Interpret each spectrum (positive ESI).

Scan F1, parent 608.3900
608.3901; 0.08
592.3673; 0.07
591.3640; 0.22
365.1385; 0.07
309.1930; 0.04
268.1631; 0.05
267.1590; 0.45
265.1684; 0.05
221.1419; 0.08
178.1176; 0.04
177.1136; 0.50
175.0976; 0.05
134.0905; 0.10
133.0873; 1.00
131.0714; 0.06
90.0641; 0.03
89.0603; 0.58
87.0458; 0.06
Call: [M+NH4]+ of C26H54O14. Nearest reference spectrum HO-PEG13-OH, OCCOCCOCCOCCOCCOCCOCCOCCOCCOCCOCCOCCOCCO; the fit is partial, so an isomer is as likely. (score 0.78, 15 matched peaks). tR 203 s.
Peak formulas, by exact mass: 87.0458: C4H7O2+; 89.0603: C4H9O2+; 133.0873: C6H13O3+; 177.1136: C8H17O4+; 265.1684: C12H25O6+; 309.1930: C14H29O7+; 608.3901: C26H58NO14+ precursor

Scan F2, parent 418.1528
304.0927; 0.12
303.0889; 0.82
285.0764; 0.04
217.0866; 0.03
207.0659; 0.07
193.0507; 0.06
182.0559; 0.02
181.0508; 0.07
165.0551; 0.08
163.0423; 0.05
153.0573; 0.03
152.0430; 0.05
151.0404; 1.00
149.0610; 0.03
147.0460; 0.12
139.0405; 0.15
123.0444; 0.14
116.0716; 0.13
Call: C21H24NO8+; most likely C21H23NO8 as [M+H]+. No structure assigned. (p = 0.97). tR 145 s.
Peak formulas, by exact mass: 116.0716: C5H10NO2+; 123.0444: C7H7O2+; 139.0405: C7H7O3+; 147.0460: C9H7O2+; 151.0404: C8H7O3+; 165.0551: C9H9O3+; 181.0508: C9H9O4+; 193.0507: C10H9O4+; 207.0659: C11H11O4+; 303.0889: C16H15O6+
Ranked candidates for C21H23NO8 [M+H]+: 0.17 O=C(O)C1CCCN1Cc1c(O)cc(O)c2c1OC(c1ccc(O)c(O)c1)C(O)C2 (in silico); 0.83 other

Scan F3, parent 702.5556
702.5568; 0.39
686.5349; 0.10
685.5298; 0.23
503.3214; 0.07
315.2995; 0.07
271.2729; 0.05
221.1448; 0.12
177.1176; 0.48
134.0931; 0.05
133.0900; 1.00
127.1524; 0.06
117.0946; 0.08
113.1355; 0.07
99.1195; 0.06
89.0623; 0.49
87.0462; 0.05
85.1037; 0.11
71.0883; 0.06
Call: No confident match or formula. tR 435 s.

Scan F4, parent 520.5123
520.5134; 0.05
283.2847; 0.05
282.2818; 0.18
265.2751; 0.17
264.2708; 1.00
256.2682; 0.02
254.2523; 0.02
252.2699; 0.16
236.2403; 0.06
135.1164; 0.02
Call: Level 3: Cer 18:1;O2/16:0 | C34H67NO3 | [M+H-H2O]+. tR 651 s.
Peak formulas, by exact mass: 236.2403: C16H30N+; 252.2699: C17H34N+; 264.2708: C18H34N+; 282.2818: C18H36NO+; 520.5134: C34H66NO2+ precursor

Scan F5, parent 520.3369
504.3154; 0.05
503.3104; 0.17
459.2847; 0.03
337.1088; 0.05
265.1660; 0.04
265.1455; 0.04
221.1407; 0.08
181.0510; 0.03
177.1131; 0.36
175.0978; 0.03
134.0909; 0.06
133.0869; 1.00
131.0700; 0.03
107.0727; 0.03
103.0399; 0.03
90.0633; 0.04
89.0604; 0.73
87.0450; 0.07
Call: Formula C22H46O12, ion [M+NH4]+. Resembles undecaethylene glycol (OCCOCCOCCOCCOCCOCCOCCOCCOCCOCCOCCO) but not peak for peak; possibly an isomer. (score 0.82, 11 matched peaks). tR 193 s.
Peak formulas, by exact mass: 87.0450: C4H7O2+; 89.0604: C4H9O2+; 131.0700: C6H11O3+; 133.0869: C6H13O3+; 175.0978: C8H15O4+; 177.1131: C8H17O4+; 221.1407: C10H21O5+; 503.3104: C22H47O12+

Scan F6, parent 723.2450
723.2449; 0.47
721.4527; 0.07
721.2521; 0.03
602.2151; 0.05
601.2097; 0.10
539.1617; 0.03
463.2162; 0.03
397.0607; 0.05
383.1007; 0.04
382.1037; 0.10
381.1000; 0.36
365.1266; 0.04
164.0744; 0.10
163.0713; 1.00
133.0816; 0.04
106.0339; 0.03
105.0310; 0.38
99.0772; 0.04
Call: Not annotated. tR 408 s.

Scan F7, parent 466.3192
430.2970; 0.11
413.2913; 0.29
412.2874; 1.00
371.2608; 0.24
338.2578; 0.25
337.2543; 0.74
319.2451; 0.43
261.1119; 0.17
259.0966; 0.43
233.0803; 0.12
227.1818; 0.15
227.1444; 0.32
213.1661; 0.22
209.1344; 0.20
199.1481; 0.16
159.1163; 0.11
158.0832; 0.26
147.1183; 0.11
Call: Level 3: C26H43NO6 | [M+H]+ | glycocholic acid or isomer | CC(CCC(=O)NCC(=O)O)C1CCC2C3C(O)CC4CC(O)CCC4(C)C3CC(O)C12C Ambiguous: glycohyocholic acid (CC(CCC(=O)NCC(=O)O)C1CCC2C3C(O)C(O)C4CC(O)CCC4(C)C3CCC12C) fits too. tR 288 s.
Peak formulas, by exact mass: 147.1183: C11H15+; 158.0832: C7H12NO3+; 199.1481: C15H19+; 209.1344: C16H17+; 213.1661: C16H21+; 227.1444: C16H19O+; 227.1818: C17H23+; 319.2451: C24H31+; 337.2543: C24H33O+; 412.2874: C26H38NO3+

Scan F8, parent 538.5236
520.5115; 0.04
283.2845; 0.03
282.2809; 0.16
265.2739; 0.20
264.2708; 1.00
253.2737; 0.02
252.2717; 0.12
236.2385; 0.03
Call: Lipid: Cer 18:1;O2/16:0 (C34H67NO3, [M+H]+). tR 649 s.
Peak formulas, by exact mass: 252.2717: C17H34N+; 264.2708: C18H34N+; 282.2809: C18H36NO+

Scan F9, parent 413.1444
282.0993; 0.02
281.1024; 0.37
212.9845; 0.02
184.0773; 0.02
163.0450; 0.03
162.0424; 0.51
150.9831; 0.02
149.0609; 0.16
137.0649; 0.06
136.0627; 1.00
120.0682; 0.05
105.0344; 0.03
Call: Tentative: N6-Threonylcarbamoyladenosine (C15H20N6O8, [M+H]+), CC(O)C(NC(=O)Nc1ncnc2c1ncn2C1OC(CO)C(O)C1O)C(=O)O, or a close isomer. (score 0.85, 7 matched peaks). tR 136 s.
Peak formulas, by exact mass: 281.1024: C10H13N6O4+

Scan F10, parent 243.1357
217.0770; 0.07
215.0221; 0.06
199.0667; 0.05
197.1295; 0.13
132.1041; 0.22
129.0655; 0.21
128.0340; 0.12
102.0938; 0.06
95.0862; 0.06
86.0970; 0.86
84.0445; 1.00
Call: The ion is C11H19N2O4+. Likely class: Carboxylic acids and derivatives. (p = 1.00). tR 143 s.
Peak formulas, by exact mass: 84.0445: C4H6NO+; 86.0970: C5H12N+; 95.0862: C7H11+; 128.0340: C5H6NO3+; 129.0655: C5H9N2O2+; 132.1041: C6H14NO2+; 197.1295: C10H17N2O2+

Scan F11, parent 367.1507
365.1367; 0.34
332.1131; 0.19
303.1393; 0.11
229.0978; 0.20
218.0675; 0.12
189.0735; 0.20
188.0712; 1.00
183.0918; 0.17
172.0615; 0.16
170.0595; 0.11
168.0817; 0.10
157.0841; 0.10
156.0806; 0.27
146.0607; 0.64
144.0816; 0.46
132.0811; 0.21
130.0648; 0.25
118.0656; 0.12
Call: Tentative: 1-beta-D-Glucopyranosyl-L-tryptophan (C17H22N2O7, [M+H]+), NC(Cc1cn(C2OC(CO)C(O)C(O)C2O)c2ccccc12)C(=O)O, or a close isomer. tR 51 s.
Peak formulas, by exact mass: 118.0656: C8H8N+; 130.0648: C9H8N+; 132.0811: C9H10N+; 144.0816: C10H10N+; 146.0607: C9H8NO+; 156.0806: C11H10N+; 168.0817: C12H10N+; 172.0615: C7H10NO4+; 183.0918: C12H11N2+; 188.0712: C11H10NO2+; 218.0675: C8H12NO6+; 229.0978: C13H13N2O2+; 332.1131: C17H18NO6+

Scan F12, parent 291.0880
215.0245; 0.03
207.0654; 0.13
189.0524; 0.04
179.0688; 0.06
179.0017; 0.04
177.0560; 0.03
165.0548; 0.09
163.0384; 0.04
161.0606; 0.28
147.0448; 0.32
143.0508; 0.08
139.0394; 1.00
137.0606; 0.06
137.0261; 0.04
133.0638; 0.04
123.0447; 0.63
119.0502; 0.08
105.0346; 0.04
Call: Neutral formula C15H14O6 ([M+H]+); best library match epicatechin, SMILES Oc1cc(O)c2c(c1)OC(c1ccc(O)c(O)c1)C(O)C2. The spectrum does not separate it from 3`,4,4`,5,7-Pentahydroxyflavan (Oc1cc(O)c2c(c1)OC(c1ccc(O)c(O)c1)CC2O). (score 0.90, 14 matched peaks). tR 95 s.
Peak formulas, by exact mass: 119.0502: C8H7O+; 123.0447: C7H7O2+; 139.0394: C7H7O3+; 143.0508: C10H7O+; 147.0448: C9H7O2+; 161.0606: C10H9O2+; 165.0548: C9H9O3+; 177.0560: C10H9O3+; 207.0654: C11H11O4+

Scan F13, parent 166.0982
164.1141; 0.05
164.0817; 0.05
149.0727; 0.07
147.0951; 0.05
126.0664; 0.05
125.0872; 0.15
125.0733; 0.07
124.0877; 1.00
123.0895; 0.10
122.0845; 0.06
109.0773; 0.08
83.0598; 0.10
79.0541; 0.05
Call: C8H12N3O+; most likely C8H11N3O as [M+H]+. No structure assigned. (p = 0.86). tR 724 s.
Peak formulas, by exact mass: 79.0541: C6H7+; 83.0598: C4H7N2+; 109.0773: C6H9N2+; 124.0877: C6H10N3+; 125.0733: C6H9N2O+; 126.0664: C5H8N3O+; 149.0727: C8H9N2O+
Ranked candidates for C8H11N3O [M+H]+: 0.09 N-(2,5-dimethylpyrimidin-4-yl)acetamide, CC(=O)Nc1nc(C)ncc1C (in silico); 0.04 CC(=O)Nc1cnc(C)nc1C (in silico); 0.04 CC(=O)Nc1nc(C)cnc1C (in silico); 0.83 other

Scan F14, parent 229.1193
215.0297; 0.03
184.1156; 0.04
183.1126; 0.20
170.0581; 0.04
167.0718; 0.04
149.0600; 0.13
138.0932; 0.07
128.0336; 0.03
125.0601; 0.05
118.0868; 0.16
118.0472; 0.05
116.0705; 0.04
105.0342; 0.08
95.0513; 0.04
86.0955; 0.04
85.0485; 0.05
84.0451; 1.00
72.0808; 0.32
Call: C10H17N2O4+; most likely C10H16N2O4 as [M+H]+. No structure assigned. (p = 0.85). tR 58 s.
Peak formulas, by exact mass: 72.0808: C4H10N+; 84.0451: C4H6NO+; 105.0342: C7H5O+; 118.0868: C5H12NO2+; 125.0601: C7H9O2+; 138.0932: C8H12NO+; 149.0600: C9H9O2+; 183.1126: C9H15N2O2+
Ranked candidates: 0.08 Pyroglutamylvaline, CC(C)C(NC(=O)C1CCC(=O)N1)C(=O)O as [M+H]+; 0.05 H-glu-val-oh, CC(C)C(NC(=O)C(N)CCC(=O)O)C(=O)O as [M+H-H2O]+; 0.87 other

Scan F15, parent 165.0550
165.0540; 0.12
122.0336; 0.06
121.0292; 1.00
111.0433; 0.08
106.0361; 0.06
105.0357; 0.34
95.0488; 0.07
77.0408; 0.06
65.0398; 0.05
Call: The ion is C9H9O3+. (p = 0.99). tR 309 s.
Peak formulas, by exact mass: 65.0398: C5H5+; 95.0488: C6H7O+; 105.0357: C7H5O+; 111.0433: C6H7O2+; 121.0292: C7H5O2+; 165.0540: C9H9O3+ precursor

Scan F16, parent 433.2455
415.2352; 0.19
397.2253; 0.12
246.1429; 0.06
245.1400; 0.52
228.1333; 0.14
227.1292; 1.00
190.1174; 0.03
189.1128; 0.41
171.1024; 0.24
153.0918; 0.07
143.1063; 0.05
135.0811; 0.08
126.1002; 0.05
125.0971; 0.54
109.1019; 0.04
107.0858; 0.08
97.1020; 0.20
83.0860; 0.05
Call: Tentative composition C21H37O9+. tR 293 s.
Peak formulas, by exact mass: 83.0860: C6H11+; 97.1020: C7H13+; 107.0858: C8H11+; 109.1019: C8H13+; 125.0971: C8H13O+; 135.0811: C9H11O+; 143.1063: C8H15O2+; 153.0918: C9H13O2+; 171.1024: C9H15O3+; 189.1128: C9H17O4+; 227.1292: C12H19O4+; 245.1400: C12H21O5+; 397.2253: C21H33O7+; 415.2352: C21H35O8+

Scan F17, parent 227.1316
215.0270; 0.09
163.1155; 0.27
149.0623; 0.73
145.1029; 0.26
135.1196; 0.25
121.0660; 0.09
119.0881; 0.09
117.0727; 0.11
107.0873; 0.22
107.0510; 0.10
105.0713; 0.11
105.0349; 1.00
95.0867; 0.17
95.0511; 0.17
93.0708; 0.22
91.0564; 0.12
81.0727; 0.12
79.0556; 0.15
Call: C12H19O4+; most likely C12H18O4 as [M+H]+. No structure assigned. (p = 0.94). tR 249 s.
Peak formulas, by exact mass: 79.0556: C6H7+; 91.0564: C7H7+; 93.0708: C7H9+; 95.0511: C6H7O+; 95.0867: C7H11+; 105.0349: C7H5O+; 105.0713: C8H9+; 107.0510: C7H7O+; 107.0873: C8H11+; 121.0660: C8H9O+; 145.1029: C11H13+; 149.0623: C9H9O2+

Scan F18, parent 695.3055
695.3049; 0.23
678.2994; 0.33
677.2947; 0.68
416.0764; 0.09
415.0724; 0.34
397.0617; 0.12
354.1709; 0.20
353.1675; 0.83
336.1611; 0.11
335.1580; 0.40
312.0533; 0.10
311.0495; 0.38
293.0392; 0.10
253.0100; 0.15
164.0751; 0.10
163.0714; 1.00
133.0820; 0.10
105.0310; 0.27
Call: Ion C35H41F2N6O7+; neutral C35H40F2N6O7, RDBE 18; structure open. tR 410 s.
Peak formulas, by exact mass: 105.0310: C2H5N2O3+; 133.0820: C7H11F2+; 677.2947: C35H39F2N6O6+; 695.3049: C35H41F2N6O7+ precursor

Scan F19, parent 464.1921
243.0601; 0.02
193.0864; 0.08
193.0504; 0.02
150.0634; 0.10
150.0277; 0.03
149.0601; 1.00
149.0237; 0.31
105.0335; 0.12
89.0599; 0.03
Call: C23H30NO9+; most likely C23H26O9 as [M+NH4]+. No structure assigned. (p = 0.99). tR 308 s.
Peak formulas, by exact mass: 105.0335: C7H5O+; 149.0237: C8H5O3+; 149.0601: C9H9O2+; 193.0864: C11H13O3+
Ranked candidates for C23H26O9 [M+NH4]+: 0.23 O=C(OCCOCCOC(=O)c1ccccc1C(=O)OCCOCCO)c1ccccc1 (in silico); 0.77 other

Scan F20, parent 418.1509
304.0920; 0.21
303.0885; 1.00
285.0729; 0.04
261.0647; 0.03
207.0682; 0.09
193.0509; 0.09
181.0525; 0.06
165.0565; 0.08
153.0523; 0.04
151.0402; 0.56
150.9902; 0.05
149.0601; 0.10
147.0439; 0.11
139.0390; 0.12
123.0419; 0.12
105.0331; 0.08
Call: The ion is C21H24NO8+. (p = 0.99). tR 110 s.
Peak formulas, by exact mass: 105.0331: C7H5O+; 139.0390: C7H7O3+; 147.0439: C9H7O2+; 149.0601: C9H9O2+; 151.0402: C8H7O3+; 165.0565: C9H9O3+; 181.0525: C9H9O4+; 193.0509: C10H9O4+; 207.0682: C11H11O4+; 303.0885: C16H15O6+

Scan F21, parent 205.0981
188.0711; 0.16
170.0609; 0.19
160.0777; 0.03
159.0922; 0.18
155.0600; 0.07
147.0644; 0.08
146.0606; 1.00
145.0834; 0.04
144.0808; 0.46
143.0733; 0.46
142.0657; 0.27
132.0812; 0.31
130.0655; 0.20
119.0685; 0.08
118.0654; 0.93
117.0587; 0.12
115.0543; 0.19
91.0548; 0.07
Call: C11H12N2O2, seen as [M+H]+. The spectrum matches Tryptophan, C(N)(Cc1c[nH]c2ccccc12)C(=O)O (MSI level 2). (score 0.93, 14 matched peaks). tR 56 s.
Peak formulas, by exact mass: 91.0548: C7H7+; 115.0543: C9H7+; 118.0654: C8H8N+ (*c1c[nH]c2ccccc12); 130.0655: C9H8N+ indolylmethyl (quinolinium); 132.0812: C9H10N+ (*Cc1c[nH]c2ccccc12); 142.0657: C10H8N+; 144.0808: C10H10N+; 146.0606: C9H8NO+; 159.0922: C10H11N2+ tryptophan immonium; 170.0609: C11H8NO+; 188.0711: C11H10NO2+

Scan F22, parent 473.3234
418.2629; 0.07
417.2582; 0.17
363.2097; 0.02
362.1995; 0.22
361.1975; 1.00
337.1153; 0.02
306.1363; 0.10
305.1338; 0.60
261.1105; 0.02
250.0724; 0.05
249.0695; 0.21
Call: C29H46O3P+; most likely C29H45O3P as [M+H]+. No structure assigned. (p = 0.94). tR 559 s.
Peak formulas, by exact mass: 305.1338: C17H22O3P+; 361.1975: C21H30O3P+; 417.2582: C25H38O3P+
Ranked candidates for C29H45O3P [M+H]+: 0.25 CC(C)(C)c1ccc(OP(C)(=O)Oc2ccc(C(C)(C)C)cc2C(C)(C)C)c(C(C)(C)C)c1; 0.14 bis(2,4-ditert-butylphenyl) methyl phosphite, COP(Oc1ccc(C(C)(C)C)cc1C(C)(C)C)Oc1ccc(C(C)(C)C)cc1C(C)(C)C; 0.11 Cc1cc(C(C)(C)C)c(OP(O)Oc2ccc(C(C)(C)C)cc2C(C)(C)C)c(C(C)(C)C)c1; 0.50 other

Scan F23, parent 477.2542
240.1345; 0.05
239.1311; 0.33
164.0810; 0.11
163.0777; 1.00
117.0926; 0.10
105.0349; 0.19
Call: The ion is C26H37O8+. (p = 0.99). tR 278 s.
Peak formulas, by exact mass: 105.0349: C7H5O+; 117.0926: C6H13O2+; 163.0777: C10H11O2+; 239.1311: C13H19O4+
Ranked candidates for C13H18O4 [2M+H]+: 0.30 1-(2-hydroxypropoxy)propan-2-yl benzoate, CC(O)COCC(C)OC(=O)c1ccccc1; 0.12 3-(3-hydroxypropoxy)propyl benzoate, O=C(OCCCOCCCO)c1ccccc1; 0.08 1-(1-hydroxypropan-2-yloxy)propan-2-yl benzoate, CC(CO)OCC(C)OC(=O)c1ccccc1; 0.07 2-(2-hydroxypropoxy)propyl benzoate, CC(O)COC(C)COC(=O)c1ccccc1; 0.43 other

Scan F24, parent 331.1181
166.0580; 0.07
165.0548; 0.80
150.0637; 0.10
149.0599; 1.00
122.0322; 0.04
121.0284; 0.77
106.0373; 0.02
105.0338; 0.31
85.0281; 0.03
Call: C18H19O6+; most likely C18H18O6 as [M+H]+. No structure assigned. Likely class: Benzene and substituted derivatives. (p = 1.00). tR 311 s.
Peak formulas, by exact mass: 105.0338: C7H5O+; 121.0284: C7H5O2+; 149.0599: C9H9O2+; 165.0548: C9H9O3+
Ranked candidates for C18H18O6 [M+H]+: 0.17 O=C(OCCOCCOC(=O)c1ccc(O)cc1)c1ccccc1 (in silico); 0.06 O=C(OCCOCCOC(=O)c1ccccc1O)c1ccccc1 (in silico); 0.77 other

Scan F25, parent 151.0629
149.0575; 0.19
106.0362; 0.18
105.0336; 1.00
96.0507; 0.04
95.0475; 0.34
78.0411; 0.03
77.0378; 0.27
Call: C6H7N4O+; most likely C6H6N4O as [M+H]+. No structure assigned. (p = 0.91). tR 368 s.

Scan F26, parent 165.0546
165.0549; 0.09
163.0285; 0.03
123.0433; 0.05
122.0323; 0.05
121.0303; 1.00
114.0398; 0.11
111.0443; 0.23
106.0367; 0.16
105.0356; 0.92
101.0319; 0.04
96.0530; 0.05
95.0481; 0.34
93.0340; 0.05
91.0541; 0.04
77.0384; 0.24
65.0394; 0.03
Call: The ion is C9H9O3+. (p = 1.00). tR 315 s.
Peak formulas, by exact mass: 77.0384: C6H5+; 93.0340: C6H5O+; 105.0356: C7H5O+; 111.0443: C6H7O2+; 121.0303: C7H5O2+; 165.0549: C9H9O3+ precursor

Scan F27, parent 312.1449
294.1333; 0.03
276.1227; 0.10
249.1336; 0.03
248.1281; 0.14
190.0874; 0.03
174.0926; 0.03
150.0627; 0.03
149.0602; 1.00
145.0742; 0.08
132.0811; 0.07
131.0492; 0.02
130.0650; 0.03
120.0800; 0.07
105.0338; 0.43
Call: C15H22NO6+; most likely C15H21NO6 as [M+H]+. No structure assigned. (p = 0.90). tR 57 s.
Peak formulas, by exact mass: 105.0338: C7H5O+; 132.0811: C9H10N+; 149.0602: C9H9O2+; 248.1281: C14H18NO3+; 276.1227: C15H18NO4+

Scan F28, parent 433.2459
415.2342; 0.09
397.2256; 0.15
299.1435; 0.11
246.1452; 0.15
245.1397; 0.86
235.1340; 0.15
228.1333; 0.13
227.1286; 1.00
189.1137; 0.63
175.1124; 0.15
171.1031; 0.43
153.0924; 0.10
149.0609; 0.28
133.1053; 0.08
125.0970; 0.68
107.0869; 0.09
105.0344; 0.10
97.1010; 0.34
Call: Tentative composition C21H37O9+. tR 290 s.
Peak formulas, by exact mass: 97.1010: C7H13+; 105.0344: C7H5O+; 107.0869: C8H11+; 125.0970: C8H13O+; 149.0609: C9H9O2+; 153.0924: C9H13O2+; 171.1031: C9H15O3+; 175.1124: C12H15O+; 189.1137: C9H17O4+; 227.1286: C12H19O4+; 235.1340: C14H19O3+; 245.1397: C12H21O5+; 397.2256: C21H33O7+; 415.2342: C21H35O8+

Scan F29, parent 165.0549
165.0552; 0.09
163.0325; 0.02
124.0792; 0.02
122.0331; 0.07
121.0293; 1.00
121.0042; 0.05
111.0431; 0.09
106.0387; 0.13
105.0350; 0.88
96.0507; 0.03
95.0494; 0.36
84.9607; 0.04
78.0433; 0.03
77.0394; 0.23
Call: The ion is C9H9O3+. (p = 0.99). tR 310 s.
Peak formulas, by exact mass: 77.0394: C6H5+; 95.0494: C6H7O+; 105.0350: C7H5O+; 121.0293: C7H5O2+; 165.0552: C9H9O3+ precursor

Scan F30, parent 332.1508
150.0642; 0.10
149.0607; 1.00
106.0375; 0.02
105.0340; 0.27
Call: Diethylene glycol dibenzoate, O=C(OCCOCCOC(=O)c1ccccc1)c1ccccc1; C18H18O5, [M+NH4]+. No standard was run. (p = 0.97). tR 86 s.
Peak formulas, by exact mass: 105.0340: C7H5O+ benzoyl; 149.0607: C9H9O2+ (*CCOC(=O)c1ccccc1)
Ranked candidates for C18H18O5 [M+NH4]+: 0.97 Diethylene glycol dibenzoate, O=C(OCCOCCOC(=O)c1ccccc1)c1ccccc1; 0.03 other

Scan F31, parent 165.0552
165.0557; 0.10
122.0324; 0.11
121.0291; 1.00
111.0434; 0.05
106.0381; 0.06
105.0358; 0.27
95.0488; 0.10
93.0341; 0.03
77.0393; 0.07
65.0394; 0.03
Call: Level 3: related to the [M+H]+ ion of 4-Allylpyrocatechol, C=CCc1ccc(O)c(O)c1, with +O -H2 (+13.9793 Da). That gives C9H8O3 ([M+H]+). The scaffold is a hypothesis. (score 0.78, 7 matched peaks). tR 308 s.
Peak formulas, by exact mass: 65.0394: C5H5+; 93.0341: C6H5O+; 95.0488: C6H7O+; 121.0291: C7H5O2+; 165.0557: C9H9O3+ precursor

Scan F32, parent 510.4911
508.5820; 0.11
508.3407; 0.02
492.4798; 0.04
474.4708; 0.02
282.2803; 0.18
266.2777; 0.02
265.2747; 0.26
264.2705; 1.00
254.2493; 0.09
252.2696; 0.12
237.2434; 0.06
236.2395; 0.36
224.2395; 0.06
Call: Cer 32:1;O2, C32H63NO3, [M+H]+; ceramide by its class-specific fragments. tR 619 s.
Peak formulas, by exact mass: 224.2395: C15H30N+; 236.2395: C16H30N+; 252.2696: C17H34N+; 254.2493: C16H32NO+; 264.2705: C18H34N+; 282.2803: C18H36NO+

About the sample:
Species: Homo sapiens
MS platform: maXis
Preparation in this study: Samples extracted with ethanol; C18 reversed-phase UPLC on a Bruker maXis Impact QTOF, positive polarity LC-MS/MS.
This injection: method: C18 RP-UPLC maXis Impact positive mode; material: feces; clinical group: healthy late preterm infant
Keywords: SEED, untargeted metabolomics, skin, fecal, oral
